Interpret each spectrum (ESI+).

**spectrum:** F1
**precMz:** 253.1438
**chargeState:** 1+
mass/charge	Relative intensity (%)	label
113.0963	100	C7H13O+
137.0965	16	C9H13O+
141.0550	5	C7H9O3+
153.0551	89	C8H9O3+
155.1073	10	C9H15O2+ loss of C5H6O2
163.1121	2
165.0551	32	C9H9O3+ loss of C5H12O
167.0705	2
171.1172	2
175.1122	2
179.0709	41	C10H11O3+ loss of C4H10O
179.1075	10	C11H15O2+ loss of C3H6O2
181.0868	3
183.0661	3
189.1279	10	C13H17O+ loss of CH2O2 + H2O
191.1434	7	C13H19O+ loss of CH2O3
193.0878	2
193.1229	5	C12H17O2+ loss of C2H4O2
197.1178	23	C11H17O3+ loss of C3H4O
207.1390	4
209.1175	2
211.1329	2
211.9471	10
217.1229	27	C14H17O2+ loss of 2 H2O
229.9577	8
235.1336	89	C14H19O3+ loss of H2O
END
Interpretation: Likely formula C14H20O4 ([M+H]+, ion C14H21O4+). Elutes at 17.8 min.

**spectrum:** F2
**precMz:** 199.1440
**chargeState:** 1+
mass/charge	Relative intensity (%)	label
112.0755	15	C6H10NO+ loss of C4H9NO
112.1119	5	C7H14N+ loss of C3H5NO2
114.0912	17	C6H12NO+ loss of C4H7NO
122.0963	51
123.0805	6
124.0755	3
128.0943	2
130.0861	6
139.1230	21
140.1070	100
141.0912	5	C8H13O2+ loss of C2H6N2
142.0862	8
157.1334	8	C8H17N2O+ loss of C2H2O
171.1492	23	C9H19N2O+ loss of CO
181.1336	30
182.1176	12
END
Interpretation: The ion is C10H19N2O2+. Elutes at 19.0 min.

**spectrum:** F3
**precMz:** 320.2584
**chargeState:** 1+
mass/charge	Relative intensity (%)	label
121.1012	3
149.1327	6	C11H17+
167.1431	6	C11H19O+
175.1483	2
177.1275	5	C12H17O+
178.1226	9	C11H16NO+
179.1431	6	C12H19O+
180.1384	4
190.1592	4
193.1588	7	C13H21O+
195.1380	2
203.1789	3
205.1953	4
207.1744	5	C14H23O+
218.1539	5	C14H20NO+
219.1606	5
220.1695	4	C14H22NO+
221.1901	7	C15H25O+ loss of C5H9NO
236.1646	8	C14H22NO2+ loss of C6H12
238.1800	3
246.2218	9	C17H28N+ loss of C3H6O2
248.2011	5	C16H26NO+ loss of C4H8O
261.2214	19	C18H29O+ loss of C2H5NO
262.2165	76	C17H28NO+ loss of C3H6O
264.2322	7	C17H30NO+ loss of C3H4O
278.2119	4
279.2319	100	C18H31O2+ loss of C2H3N
302.2478	20	C20H32NO+ loss of H2O
END
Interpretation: The ion is C20H34NO2+. Elutes at 21.3 min.

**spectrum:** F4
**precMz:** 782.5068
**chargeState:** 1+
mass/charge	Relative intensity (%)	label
351.2166	7	C20H31O5+
365.2324	22	C21H33O5+
369.2273	29	C20H33O6+
383.2429	100	C21H35O6+
397.2588	2
549.3416	7	C31H49O8+
563.3578	4	C32H51O8+
567.3528	11	C31H51O9+
581.3687	8	C32H53O9+
747.4713	2
END
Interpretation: The ion is C42H72NO12+. Class: Macrolides and analogues. Elutes at 34.9 min.

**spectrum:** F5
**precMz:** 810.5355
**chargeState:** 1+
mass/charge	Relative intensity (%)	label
365.2318	21	C21H33O5+
379.2470	14	C22H35O5+
383.2426	100	C21H35O6+
393.2630	4
397.2581	62	C22H37O6+
411.2743	10	C23H39O6+
563.3572	5	C32H51O8+
577.3723	8	C33H53O8+
581.3677	9	C32H53O9+
595.3829	10	C33H55O9+
696.5137	7	C43H70NO6+
775.4999	3
END
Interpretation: The ion is C44H76NO12+. Class: Carboxylic acids and derivatives. Elutes at 35.0 min.

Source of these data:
Sample origin: Actinomycetes
Extract: ethyl acetate
Project: T ISH SEVEN STRAIN MODELLING
